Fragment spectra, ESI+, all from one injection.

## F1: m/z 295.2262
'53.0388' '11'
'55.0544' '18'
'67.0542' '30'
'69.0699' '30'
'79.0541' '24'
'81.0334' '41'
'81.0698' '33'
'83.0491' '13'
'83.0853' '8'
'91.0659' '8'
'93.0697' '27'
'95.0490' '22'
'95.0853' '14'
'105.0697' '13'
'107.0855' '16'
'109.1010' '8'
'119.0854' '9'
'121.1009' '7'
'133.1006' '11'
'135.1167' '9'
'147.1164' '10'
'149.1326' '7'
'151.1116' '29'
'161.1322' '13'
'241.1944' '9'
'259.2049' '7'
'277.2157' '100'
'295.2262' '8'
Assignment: The ion is C18H31O3+. Estimated probability 1.00. tR 7.3 min.
Fragment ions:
  m/z 53.0388 C4H5+
  m/z 55.0544 C4H7+
  m/z 67.0542 C5H7+
  m/z 69.0699 C5H9+
  m/z 79.0541 C6H7+
  m/z 81.0334 C5H5O+
  m/z 81.0698 C6H9+
  m/z 83.0491 C5H7O+
  m/z 83.0853 C6H11+
  m/z 93.0697 C7H9+
  m/z 95.0490 C6H7O+
  m/z 95.0853 C7H11+
  m/z 105.0697 C8H9+
  m/z 107.0855 C8H11+
  m/z 109.1010 C8H13+
  m/z 119.0854 C9H11+
  m/z 121.1009 C9H13+
  m/z 133.1006 C10H13+
  m/z 135.1167 C10H15+
  m/z 147.1164 C11H15+
  m/z 149.1326 C11H17+
  m/z 151.1116 C10H15O+
  m/z 161.1322 C12H17+
  m/z 241.1944 C18H25+ loss of 3 H2O
  m/z 259.2049 C18H27O+ loss of 2 H2O
  m/z 277.2157 C18H29O2+ loss of H2O
  m/z 295.2262 C18H31O3+ (precursor)

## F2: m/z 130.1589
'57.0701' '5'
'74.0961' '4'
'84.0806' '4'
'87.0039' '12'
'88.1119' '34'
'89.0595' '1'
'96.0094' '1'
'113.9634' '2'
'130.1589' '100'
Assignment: The ion is C8H20N+. Class: Organonitrogen compounds. Estimated probability 1.00. tR 7.3 min.
Fragment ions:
  m/z 57.0701 C4H9+ loss of C4H11N
  m/z 74.0961 C4H12N+ loss of C4H8
  m/z 88.1119 C5H14N+ loss of C3H6
  m/z 130.1589 C8H20N+ (precursor)

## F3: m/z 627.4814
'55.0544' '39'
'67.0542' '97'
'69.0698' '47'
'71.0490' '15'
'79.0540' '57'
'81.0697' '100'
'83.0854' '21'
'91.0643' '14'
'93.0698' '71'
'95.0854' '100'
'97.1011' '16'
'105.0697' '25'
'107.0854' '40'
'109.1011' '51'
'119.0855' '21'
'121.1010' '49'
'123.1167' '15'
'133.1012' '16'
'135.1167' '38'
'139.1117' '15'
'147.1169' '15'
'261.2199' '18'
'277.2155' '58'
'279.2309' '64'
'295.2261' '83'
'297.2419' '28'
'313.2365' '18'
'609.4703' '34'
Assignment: The ion is C36H67O8+. Class: Fatty Acyls. Estimated probability 0.96. tR 7.3 min.
Fragment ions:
  m/z 55.0544 C4H7+
  m/z 67.0542 C5H7+
  m/z 69.0698 C5H9+
  m/z 71.0490 C4H7O+
  m/z 79.0540 C6H7+
  m/z 81.0697 C6H9+
  m/z 83.0854 C6H11+
  m/z 93.0698 C7H9+
  m/z 95.0854 C7H11+
  m/z 97.1011 C7H13+
  m/z 105.0697 C8H9+
  m/z 107.0854 C8H11+
  m/z 109.1011 C8H13+
  m/z 119.0855 C9H11+
  m/z 121.1010 C9H13+
  m/z 123.1167 C9H15+
  m/z 133.1012 C10H13+
  m/z 135.1167 C10H15+
  m/z 139.1117 C9H15O+
  m/z 147.1169 C11H15+
  m/z 261.2199 C18H29O+
  m/z 277.2155 C18H29O2+
  m/z 279.2309 C18H31O2+
  m/z 295.2261 C18H31O3+
  m/z 297.2419 C18H33O3+
  m/z 313.2365 C18H33O4+
  m/z 609.4703 C36H65O7+ loss of H2O

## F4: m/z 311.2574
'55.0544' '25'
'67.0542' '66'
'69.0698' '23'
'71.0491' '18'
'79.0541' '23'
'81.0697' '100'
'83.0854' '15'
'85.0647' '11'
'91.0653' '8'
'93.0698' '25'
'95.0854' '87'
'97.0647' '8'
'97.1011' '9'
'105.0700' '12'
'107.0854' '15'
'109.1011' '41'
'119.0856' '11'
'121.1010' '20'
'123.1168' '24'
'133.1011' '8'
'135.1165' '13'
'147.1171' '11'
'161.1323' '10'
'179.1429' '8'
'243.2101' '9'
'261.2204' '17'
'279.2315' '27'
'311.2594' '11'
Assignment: The ion is C19H35O3+. Class: Fatty Acyls. Estimated probability 1.00. tR 7.3 min.
Fragment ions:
  m/z 55.0544 C4H7+
  m/z 67.0542 C5H7+
  m/z 69.0698 C5H9+
  m/z 71.0491 C4H7O+
  m/z 79.0541 C6H7+
  m/z 81.0697 C6H9+
  m/z 83.0854 C6H11+
  m/z 85.0647 C5H9O+
  m/z 93.0698 C7H9+
  m/z 95.0854 C7H11+
  m/z 97.0647 C6H9O+
  m/z 97.1011 C7H13+
  m/z 105.0700 C8H9+
  m/z 107.0854 C8H11+
  m/z 109.1011 C8H13+
  m/z 119.0856 C9H11+
  m/z 121.1010 C9H13+
  m/z 123.1168 C9H15+
  m/z 133.1011 C10H13+
  m/z 135.1165 C10H15+
  m/z 147.1171 C11H15+
  m/z 161.1323 C12H17+
  m/z 179.1429 C12H19O+
  m/z 243.2101 C18H27+ loss of CH8O3
  m/z 261.2204 C18H29O+ loss of CH6O2
  m/z 279.2315 C18H31O2+ loss of CH4O
  m/z 311.2594 C19H35O3+ (precursor)

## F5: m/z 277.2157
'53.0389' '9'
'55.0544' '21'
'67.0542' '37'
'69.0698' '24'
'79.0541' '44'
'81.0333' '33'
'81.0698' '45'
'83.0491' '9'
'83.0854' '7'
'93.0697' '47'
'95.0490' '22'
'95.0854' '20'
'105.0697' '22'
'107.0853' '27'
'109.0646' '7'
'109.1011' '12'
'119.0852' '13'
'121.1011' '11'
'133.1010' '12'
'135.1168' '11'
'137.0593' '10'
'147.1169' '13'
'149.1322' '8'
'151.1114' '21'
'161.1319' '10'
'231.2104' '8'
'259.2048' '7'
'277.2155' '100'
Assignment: The ion is C18H29O2+. Estimated probability 1.00. tR 7.3 min.
Fragment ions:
  m/z 53.0389 C4H5+
  m/z 55.0544 C4H7+
  m/z 67.0542 C5H7+
  m/z 69.0698 C5H9+
  m/z 79.0541 C6H7+
  m/z 81.0333 C5H5O+
  m/z 81.0698 C6H9+
  m/z 83.0491 C5H7O+
  m/z 83.0854 C6H11+
  m/z 93.0697 C7H9+
  m/z 95.0490 C6H7O+
  m/z 95.0854 C7H11+
  m/z 105.0697 C8H9+
  m/z 107.0853 C8H11+
  m/z 109.0646 C7H9O+
  m/z 109.1011 C8H13+
  m/z 119.0852 C9H11+
  m/z 121.1011 C9H13+
  m/z 133.1010 C10H13+
  m/z 135.1168 C10H15+
  m/z 137.0593 C8H9O2+
  m/z 147.1169 C11H15+
  m/z 149.1322 C11H17+
  m/z 151.1114 C10H15O+
  m/z 161.1319 C12H17+
  m/z 231.2104 C17H27+ loss of CH2O2
  m/z 259.2048 C18H27O+ loss of H2O
  m/z 277.2155 C18H29O2+ (precursor)

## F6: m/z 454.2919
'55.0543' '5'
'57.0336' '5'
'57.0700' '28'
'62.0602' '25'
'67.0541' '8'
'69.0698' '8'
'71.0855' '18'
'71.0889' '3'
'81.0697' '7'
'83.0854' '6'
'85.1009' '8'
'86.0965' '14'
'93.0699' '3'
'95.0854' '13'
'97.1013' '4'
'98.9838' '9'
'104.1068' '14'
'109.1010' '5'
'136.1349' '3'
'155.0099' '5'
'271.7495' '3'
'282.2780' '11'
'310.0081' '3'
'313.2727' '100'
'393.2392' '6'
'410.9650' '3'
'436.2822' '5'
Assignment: Level 3: LPE 16:0 | C21H44NO7P | [M+H]+. tR 7.3 min.
Fragment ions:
  m/z 55.0543 C4H7+
  m/z 57.0336 C3H5O+
  m/z 57.0700 C4H9+
  m/z 62.0602 C2H8NO+
  m/z 67.0541 C5H7+
  m/z 69.0698 C5H9+
  m/z 71.0855 C5H11+
  m/z 81.0697 C6H9+
  m/z 83.0854 C6H11+
  m/z 85.1009 C6H13+
  m/z 95.0854 C7H11+
  m/z 97.1013 C7H13+
  m/z 98.9838 H4O4P+
  m/z 109.1010 C8H13+
  m/z 155.0099 C3H8O5P+
  m/z 282.2780 C18H36NO+
  m/z 313.2727 C19H37O3+
  m/z 393.2392 C19H38O6P+ loss of C2H7NO
  m/z 436.2822 C21H43NO6P+ loss of H2O

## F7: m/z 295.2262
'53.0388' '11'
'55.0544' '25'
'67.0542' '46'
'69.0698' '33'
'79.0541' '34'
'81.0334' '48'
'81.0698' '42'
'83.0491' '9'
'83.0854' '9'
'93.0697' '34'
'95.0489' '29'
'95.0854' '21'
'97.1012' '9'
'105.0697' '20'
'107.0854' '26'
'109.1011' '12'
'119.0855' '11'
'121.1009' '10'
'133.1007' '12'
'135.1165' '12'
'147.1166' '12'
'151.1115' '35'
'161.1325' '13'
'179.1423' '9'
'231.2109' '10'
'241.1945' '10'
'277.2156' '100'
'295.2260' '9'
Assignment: The ion is C18H31O3+. Estimated probability 1.00. tR 7.3 min.
Fragment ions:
  m/z 53.0388 C4H5+
  m/z 55.0544 C4H7+
  m/z 67.0542 C5H7+
  m/z 69.0698 C5H9+
  m/z 79.0541 C6H7+
  m/z 81.0334 C5H5O+
  m/z 81.0698 C6H9+
  m/z 83.0491 C5H7O+
  m/z 83.0854 C6H11+
  m/z 93.0697 C7H9+
  m/z 95.0489 C6H7O+
  m/z 95.0854 C7H11+
  m/z 97.1012 C7H13+
  m/z 105.0697 C8H9+
  m/z 107.0854 C8H11+
  m/z 109.1011 C8H13+
  m/z 119.0855 C9H11+
  m/z 121.1009 C9H13+
  m/z 133.1007 C10H13+
  m/z 135.1165 C10H15+
  m/z 147.1166 C11H15+
  m/z 151.1115 C10H15O+
  m/z 161.1325 C12H17+
  m/z 179.1423 C12H19O+
  m/z 231.2109 C17H27+ loss of CH2O2 + H2O
  m/z 241.1945 C18H25+ loss of 3 H2O
  m/z 277.2156 C18H29O2+ loss of H2O
  m/z 295.2260 C18H31O3+ (precursor)

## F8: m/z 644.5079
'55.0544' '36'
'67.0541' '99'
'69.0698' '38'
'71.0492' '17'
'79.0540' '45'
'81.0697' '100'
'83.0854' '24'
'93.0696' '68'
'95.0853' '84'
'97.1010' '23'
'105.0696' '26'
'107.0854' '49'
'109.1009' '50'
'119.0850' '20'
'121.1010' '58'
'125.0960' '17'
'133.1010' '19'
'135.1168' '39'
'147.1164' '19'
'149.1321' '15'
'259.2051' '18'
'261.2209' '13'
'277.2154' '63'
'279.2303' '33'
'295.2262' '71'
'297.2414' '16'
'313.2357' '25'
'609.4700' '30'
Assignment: Likely formula C36H66O8 ([M+NH4]+, ion C36H70NO8+). Class: Fatty Acyls. Estimated probability 0.95. tR 7.3 min.
Fragment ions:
  m/z 55.0544 C4H7+
  m/z 67.0541 C5H7+
  m/z 69.0698 C5H9+
  m/z 71.0492 C4H7O+
  m/z 79.0540 C6H7+
  m/z 81.0697 C6H9+
  m/z 83.0854 C6H11+
  m/z 93.0696 C7H9+
  m/z 95.0853 C7H11+
  m/z 97.1010 C7H13+
  m/z 105.0696 C8H9+
  m/z 107.0854 C8H11+
  m/z 109.1009 C8H13+
  m/z 119.0850 C9H11+
  m/z 121.1010 C9H13+
  m/z 125.0960 C8H13O+
  m/z 133.1010 C10H13+
  m/z 135.1168 C10H15+
  m/z 147.1164 C11H15+
  m/z 149.1321 C11H17+
  m/z 259.2051 C18H27O+
  m/z 261.2209 C18H29O+
  m/z 277.2154 C18H29O2+
  m/z 279.2303 C18H31O2+
  m/z 295.2262 C18H31O3+
  m/z 297.2414 C18H33O3+
  m/z 313.2357 C18H33O4+
  m/z 609.4700 C36H65O7+ loss of H2O + NH3

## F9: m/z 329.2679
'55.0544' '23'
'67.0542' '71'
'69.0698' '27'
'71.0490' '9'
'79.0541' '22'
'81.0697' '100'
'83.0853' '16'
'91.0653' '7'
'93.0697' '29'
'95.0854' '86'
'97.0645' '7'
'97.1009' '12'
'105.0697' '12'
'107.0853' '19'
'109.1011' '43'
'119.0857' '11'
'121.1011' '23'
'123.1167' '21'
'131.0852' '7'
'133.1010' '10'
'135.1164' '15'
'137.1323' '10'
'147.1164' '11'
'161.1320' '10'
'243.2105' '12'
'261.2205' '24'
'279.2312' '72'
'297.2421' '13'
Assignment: Likely formula C19H36O4 ([M+H]+, ion C19H37O4+). Estimated probability 0.87. tR 7.3 min.
Fragment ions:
  m/z 55.0544 C4H7+
  m/z 67.0542 C5H7+
  m/z 69.0698 C5H9+
  m/z 71.0490 C4H7O+
  m/z 79.0541 C6H7+
  m/z 81.0697 C6H9+
  m/z 83.0853 C6H11+
  m/z 93.0697 C7H9+
  m/z 95.0854 C7H11+
  m/z 97.0645 C6H9O+
  m/z 97.1009 C7H13+
  m/z 105.0697 C8H9+
  m/z 107.0853 C8H11+
  m/z 109.1011 C8H13+
  m/z 119.0857 C9H11+
  m/z 121.1011 C9H13+
  m/z 123.1167 C9H15+
  m/z 131.0852 C10H11+
  m/z 133.1010 C10H13+
  m/z 135.1164 C10H15+
  m/z 137.1323 C10H17+
  m/z 147.1164 C11H15+
  m/z 161.1320 C12H17+
  m/z 243.2105 C18H27+ loss of CH10O4
  m/z 261.2205 C18H29O+ loss of CH8O3
  m/z 279.2312 C18H31O2+ loss of CH6O2
  m/z 297.2421 C18H33O3+ loss of CH4O

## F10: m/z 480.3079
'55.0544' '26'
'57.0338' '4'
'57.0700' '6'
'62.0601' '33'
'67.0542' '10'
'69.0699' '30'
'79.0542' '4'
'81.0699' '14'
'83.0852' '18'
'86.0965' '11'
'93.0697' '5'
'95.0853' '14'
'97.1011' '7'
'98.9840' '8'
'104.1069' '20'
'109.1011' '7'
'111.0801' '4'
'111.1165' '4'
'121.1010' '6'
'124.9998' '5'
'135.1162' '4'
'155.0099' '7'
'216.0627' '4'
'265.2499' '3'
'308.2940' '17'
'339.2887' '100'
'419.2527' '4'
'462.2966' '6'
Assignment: [M+H]+ of LPE 18:1, C23H46NO7P (rule-based lipid annotation). tR 7.4 min.
Fragment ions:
  m/z 55.0544 C4H7+
  m/z 57.0700 C4H9+
  m/z 62.0601 C2H8NO+
  m/z 67.0542 C5H7+
  m/z 69.0699 C5H9+
  m/z 81.0699 C6H9+
  m/z 83.0852 C6H11+
  m/z 93.0697 C7H9+
  m/z 95.0853 C7H11+
  m/z 97.1011 C7H13+
  m/z 98.9840 H4O4P+
  m/z 109.1011 C8H13+
  m/z 121.1010 C9H13+
  m/z 155.0099 C3H8O5P+
  m/z 308.2940 C20H38NO+
  m/z 339.2887 C21H39O3+
  m/z 462.2966 C23H45NO6P+ loss of H2O

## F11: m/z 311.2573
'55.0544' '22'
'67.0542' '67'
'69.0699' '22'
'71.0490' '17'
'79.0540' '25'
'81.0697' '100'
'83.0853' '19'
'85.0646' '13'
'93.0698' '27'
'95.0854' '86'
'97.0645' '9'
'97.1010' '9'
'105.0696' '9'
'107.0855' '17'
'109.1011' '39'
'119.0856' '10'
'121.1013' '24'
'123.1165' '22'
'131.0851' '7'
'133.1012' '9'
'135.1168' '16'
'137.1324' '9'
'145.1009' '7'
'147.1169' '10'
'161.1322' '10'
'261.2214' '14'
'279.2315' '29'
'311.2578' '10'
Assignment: The ion is C19H35O3+. Class: Fatty Acyls. Estimated probability 1.00. tR 7.4 min.
Fragment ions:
  m/z 55.0544 C4H7+
  m/z 67.0542 C5H7+
  m/z 69.0699 C5H9+
  m/z 71.0490 C4H7O+
  m/z 79.0540 C6H7+
  m/z 81.0697 C6H9+
  m/z 83.0853 C6H11+
  m/z 85.0646 C5H9O+
  m/z 93.0698 C7H9+
  m/z 95.0854 C7H11+
  m/z 97.0645 C6H9O+
  m/z 97.1010 C7H13+
  m/z 105.0696 C8H9+
  m/z 107.0855 C8H11+
  m/z 109.1011 C8H13+
  m/z 119.0856 C9H11+
  m/z 121.1013 C9H13+
  m/z 123.1165 C9H15+
  m/z 131.0851 C10H11+
  m/z 133.1012 C10H13+
  m/z 135.1168 C10H15+
  m/z 137.1324 C10H17+
  m/z 145.1009 C11H13+
  m/z 147.1169 C11H15+
  m/z 161.1322 C12H17+
  m/z 261.2214 C18H29O+ loss of CH6O2
  m/z 279.2315 C18H31O2+ loss of CH4O
  m/z 311.2578 C19H35O3+ (precursor)

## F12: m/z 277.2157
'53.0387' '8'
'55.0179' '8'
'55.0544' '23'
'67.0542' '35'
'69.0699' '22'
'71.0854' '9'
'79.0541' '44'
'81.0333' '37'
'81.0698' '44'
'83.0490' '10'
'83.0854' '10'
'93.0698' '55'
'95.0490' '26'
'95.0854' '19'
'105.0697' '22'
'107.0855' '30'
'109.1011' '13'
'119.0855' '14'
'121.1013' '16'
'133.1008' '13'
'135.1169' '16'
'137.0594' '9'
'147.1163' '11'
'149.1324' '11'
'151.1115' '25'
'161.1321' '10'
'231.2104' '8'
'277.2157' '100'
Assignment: The ion is C18H29O2+. Estimated probability 1.00. tR 7.4 min.
Fragment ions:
  m/z 53.0387 C4H5+
  m/z 55.0179 C3H3O+
  m/z 55.0544 C4H7+
  m/z 67.0542 C5H7+
  m/z 69.0699 C5H9+
  m/z 71.0854 C5H11+
  m/z 79.0541 C6H7+
  m/z 81.0333 C5H5O+
  m/z 81.0698 C6H9+
  m/z 83.0490 C5H7O+
  m/z 83.0854 C6H11+
  m/z 93.0698 C7H9+
  m/z 95.0490 C6H7O+
  m/z 95.0854 C7H11+
  m/z 105.0697 C8H9+
  m/z 107.0855 C8H11+
  m/z 109.1011 C8H13+
  m/z 119.0855 C9H11+
  m/z 121.1013 C9H13+
  m/z 133.1008 C10H13+
  m/z 135.1169 C10H15+
  m/z 137.0594 C8H9O2+
  m/z 147.1163 C11H15+
  m/z 149.1324 C11H17+
  m/z 151.1115 C10H15O+
  m/z 161.1321 C12H17+
  m/z 231.2104 C17H27+ loss of CH2O2
  m/z 277.2157 C18H29O2+ (precursor)

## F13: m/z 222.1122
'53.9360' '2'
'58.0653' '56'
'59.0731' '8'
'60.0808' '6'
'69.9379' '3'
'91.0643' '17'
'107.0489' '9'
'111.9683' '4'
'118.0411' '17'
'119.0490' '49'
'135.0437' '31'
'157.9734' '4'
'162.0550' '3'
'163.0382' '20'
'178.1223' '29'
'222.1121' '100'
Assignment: The ion is C12H16NO3+. Estimated probability 1.00. tR 7.4 min.
Fragment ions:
  m/z 58.0653 C3H8N+
  m/z 60.0808 C3H10N+
  m/z 107.0489 C7H7O+
  m/z 118.0411 C8H6O+•
  m/z 119.0490 C8H7O+
  m/z 135.0437 C8H7O2+ loss of C4H9NO
  m/z 162.0550 C9H8NO2+ loss of C3H8O
  m/z 163.0382 C9H7O3+ loss of C3H9N
  m/z 178.1223 C11H16NO+ loss of CO2
  m/z 222.1121 C12H16NO3+ (precursor)

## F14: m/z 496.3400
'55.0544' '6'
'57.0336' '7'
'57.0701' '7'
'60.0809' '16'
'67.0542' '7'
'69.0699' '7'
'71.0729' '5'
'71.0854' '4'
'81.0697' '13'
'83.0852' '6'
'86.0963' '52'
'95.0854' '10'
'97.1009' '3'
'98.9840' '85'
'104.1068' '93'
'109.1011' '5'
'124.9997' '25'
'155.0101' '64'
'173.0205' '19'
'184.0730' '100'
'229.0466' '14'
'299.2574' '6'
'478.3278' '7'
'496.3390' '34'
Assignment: lysophosphatidylcholine; LPC 16:0; C24H50NO7P; [M+H]+. The spectrum gives chain length, not branching or attachment site. tR 7.4 min.
Fragment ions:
  m/z 55.0544 C4H7+
  m/z 57.0336 C3H5O+
  m/z 57.0701 C4H9+
  m/z 60.0809 C3H10N+
  m/z 67.0542 C5H7+
  m/z 69.0699 C5H9+
  m/z 81.0697 C6H9+
  m/z 83.0852 C6H11+
  m/z 86.0963 C5H12N+
  m/z 95.0854 C7H11+
  m/z 98.9840 H4O4P+
  m/z 104.1068 C5H14NO+
  m/z 109.1011 C8H13+
  m/z 124.9997 C2H6O4P+
  m/z 155.0101 C3H8O5P+
  m/z 173.0205 C3H10O6P+
  m/z 184.0730 C5H15NO4P+
  m/z 229.0466 C6H14O7P+
  m/z 299.2574 C18H35O3+
  m/z 478.3278 C24H49NO6P+ loss of H2O
  m/z 496.3390 C24H51NO7P+ (precursor)

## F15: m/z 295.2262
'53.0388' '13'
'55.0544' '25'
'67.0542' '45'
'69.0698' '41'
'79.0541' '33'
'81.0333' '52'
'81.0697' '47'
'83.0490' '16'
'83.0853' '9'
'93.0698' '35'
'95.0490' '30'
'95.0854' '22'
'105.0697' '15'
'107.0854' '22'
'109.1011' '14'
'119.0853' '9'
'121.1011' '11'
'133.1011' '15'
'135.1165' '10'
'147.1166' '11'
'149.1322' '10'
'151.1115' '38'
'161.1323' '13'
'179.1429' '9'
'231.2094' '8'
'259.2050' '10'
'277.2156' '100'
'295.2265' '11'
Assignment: The ion is C18H31O3+. Estimated probability 1.00. tR 7.4 min.
Fragment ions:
  m/z 53.0388 C4H5+
  m/z 55.0544 C4H7+
  m/z 67.0542 C5H7+
  m/z 69.0698 C5H9+
  m/z 79.0541 C6H7+
  m/z 81.0333 C5H5O+
  m/z 81.0697 C6H9+
  m/z 83.0490 C5H7O+
  m/z 83.0853 C6H11+
  m/z 93.0698 C7H9+
  m/z 95.0490 C6H7O+
  m/z 95.0854 C7H11+
  m/z 105.0697 C8H9+
  m/z 107.0854 C8H11+
  m/z 109.1011 C8H13+
  m/z 119.0853 C9H11+
  m/z 121.1011 C9H13+
  m/z 133.1011 C10H13+
  m/z 135.1165 C10H15+
  m/z 147.1166 C11H15+
  m/z 149.1322 C11H17+
  m/z 151.1115 C10H15O+
  m/z 161.1323 C12H17+
  m/z 179.1429 C12H19O+
  m/z 231.2094 C17H27+ loss of CH2O2 + H2O
  m/z 259.2050 C18H27O+ loss of 2 H2O
  m/z 277.2156 C18H29O2+ loss of H2O
  m/z 295.2265 C18H31O3+ (precursor)

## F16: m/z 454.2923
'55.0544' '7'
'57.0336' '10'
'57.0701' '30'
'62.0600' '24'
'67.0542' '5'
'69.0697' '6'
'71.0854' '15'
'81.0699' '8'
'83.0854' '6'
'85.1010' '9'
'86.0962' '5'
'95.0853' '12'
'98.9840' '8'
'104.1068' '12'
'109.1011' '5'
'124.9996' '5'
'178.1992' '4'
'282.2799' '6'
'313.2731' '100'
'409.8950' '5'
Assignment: Level 3: LPE 16:0 | C21H44NO7P | [M+H]+. tR 7.4 min.
Fragment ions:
  m/z 55.0544 C4H7+
  m/z 57.0336 C3H5O+
  m/z 57.0701 C4H9+
  m/z 62.0600 C2H8NO+
  m/z 67.0542 C5H7+
  m/z 69.0697 C5H9+
  m/z 71.0854 C5H11+
  m/z 81.0699 C6H9+
  m/z 83.0854 C6H11+
  m/z 85.1010 C6H13+
  m/z 95.0853 C7H11+
  m/z 98.9840 H4O4P+
  m/z 109.1011 C8H13+
  m/z 282.2799 C18H36NO+
  m/z 313.2731 C19H37O3+

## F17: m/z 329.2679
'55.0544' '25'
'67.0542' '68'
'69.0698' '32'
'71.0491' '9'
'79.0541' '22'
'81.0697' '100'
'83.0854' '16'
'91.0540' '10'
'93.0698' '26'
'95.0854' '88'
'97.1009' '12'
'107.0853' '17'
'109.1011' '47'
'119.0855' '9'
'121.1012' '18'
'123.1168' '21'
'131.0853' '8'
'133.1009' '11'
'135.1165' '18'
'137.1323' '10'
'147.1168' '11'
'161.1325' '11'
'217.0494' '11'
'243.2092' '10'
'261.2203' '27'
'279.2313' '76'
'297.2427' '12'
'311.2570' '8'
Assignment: Likely formula C19H36O4 ([M+H]+, ion C19H37O4+). Estimated probability 0.87. tR 7.4 min.
Fragment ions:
  m/z 55.0544 C4H7+
  m/z 67.0542 C5H7+
  m/z 69.0698 C5H9+
  m/z 71.0491 C4H7O+
  m/z 79.0541 C6H7+
  m/z 81.0697 C6H9+
  m/z 83.0854 C6H11+
  m/z 91.0540 C7H7+
  m/z 93.0698 C7H9+
  m/z 95.0854 C7H11+
  m/z 97.1009 C7H13+
  m/z 107.0853 C8H11+
  m/z 109.1011 C8H13+
  m/z 119.0855 C9H11+
  m/z 121.1012 C9H13+
  m/z 123.1168 C9H15+
  m/z 131.0853 C10H11+
  m/z 133.1009 C10H13+
  m/z 135.1165 C10H15+
  m/z 137.1323 C10H17+
  m/z 147.1168 C11H15+
  m/z 161.1325 C12H17+
  m/z 261.2203 C18H29O+ loss of CH8O3
  m/z 279.2313 C18H31O2+ loss of CH6O2
  m/z 297.2427 C18H33O3+ loss of CH4O
  m/z 311.2570 C19H35O3+ loss of H2O

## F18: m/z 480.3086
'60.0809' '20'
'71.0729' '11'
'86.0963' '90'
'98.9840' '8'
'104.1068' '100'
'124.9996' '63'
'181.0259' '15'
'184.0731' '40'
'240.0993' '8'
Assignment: Lipid: LPC 15:1 (C23H46NO7P, [M+H]+). tR 7.4 min.
Fragment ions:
  m/z 60.0809 C3H10N+
  m/z 86.0963 C5H12N+
  m/z 98.9840 H4O4P+
  m/z 104.1068 C5H14NO+
  m/z 124.9996 C2H6O4P+
  m/z 181.0259 C5H10O5P+
  m/z 184.0731 C5H15NO4P+
  m/z 240.0993 C8H19NO5P+

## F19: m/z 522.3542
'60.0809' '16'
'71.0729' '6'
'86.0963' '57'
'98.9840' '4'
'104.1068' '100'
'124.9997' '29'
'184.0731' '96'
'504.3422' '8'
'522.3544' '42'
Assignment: LPC 18:1, C26H52NO7P, [M+H]+; lysophosphatidylcholine by its class-specific fragments. tR 7.4 min.
Fragment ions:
  m/z 60.0809 C3H10N+
  m/z 86.0963 C5H12N+
  m/z 98.9840 H4O4P+
  m/z 104.1068 C5H14NO+
  m/z 124.9997 C2H6O4P+
  m/z 184.0731 C5H15NO4P+
  m/z 504.3422 C26H51NO6P+ loss of H2O
  m/z 522.3544 C26H53NO7P+ (precursor)

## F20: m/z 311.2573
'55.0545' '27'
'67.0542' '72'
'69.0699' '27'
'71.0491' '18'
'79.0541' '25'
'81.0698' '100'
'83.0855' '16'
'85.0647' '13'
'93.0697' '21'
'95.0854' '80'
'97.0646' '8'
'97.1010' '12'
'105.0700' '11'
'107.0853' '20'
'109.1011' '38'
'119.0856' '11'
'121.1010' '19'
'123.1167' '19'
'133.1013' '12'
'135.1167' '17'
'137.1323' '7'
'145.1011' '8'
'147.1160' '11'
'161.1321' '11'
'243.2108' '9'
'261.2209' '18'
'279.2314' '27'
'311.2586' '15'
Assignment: The ion is C19H35O3+. Class: Fatty Acyls. Estimated probability 1.00. tR 7.4 min.
Fragment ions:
  m/z 55.0545 C4H7+
  m/z 67.0542 C5H7+
  m/z 69.0699 C5H9+
  m/z 71.0491 C4H7O+
  m/z 79.0541 C6H7+
  m/z 81.0698 C6H9+
  m/z 83.0855 C6H11+
  m/z 85.0647 C5H9O+
  m/z 93.0697 C7H9+
  m/z 95.0854 C7H11+
  m/z 97.0646 C6H9O+
  m/z 97.1010 C7H13+
  m/z 105.0700 C8H9+
  m/z 107.0853 C8H11+
  m/z 109.1011 C8H13+
  m/z 119.0856 C9H11+
  m/z 121.1010 C9H13+
  m/z 123.1167 C9H15+
  m/z 133.1013 C10H13+
  m/z 135.1167 C10H15+
  m/z 137.1323 C10H17+
  m/z 145.1011 C11H13+
  m/z 147.1160 C11H15+
  m/z 161.1321 C12H17+
  m/z 243.2108 C18H27+ loss of CH8O3
  m/z 261.2209 C18H29O+ loss of CH6O2
  m/z 279.2314 C18H31O2+ loss of CH4O
  m/z 311.2586 C19H35O3+ (precursor)

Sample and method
Species: Mus musculus
Mass spectrometer: Q Exactive
Run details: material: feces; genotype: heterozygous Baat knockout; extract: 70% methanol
Dataset: BAAT knockout mouse metabolome
Tags: Mouse, bile acid, BAAT
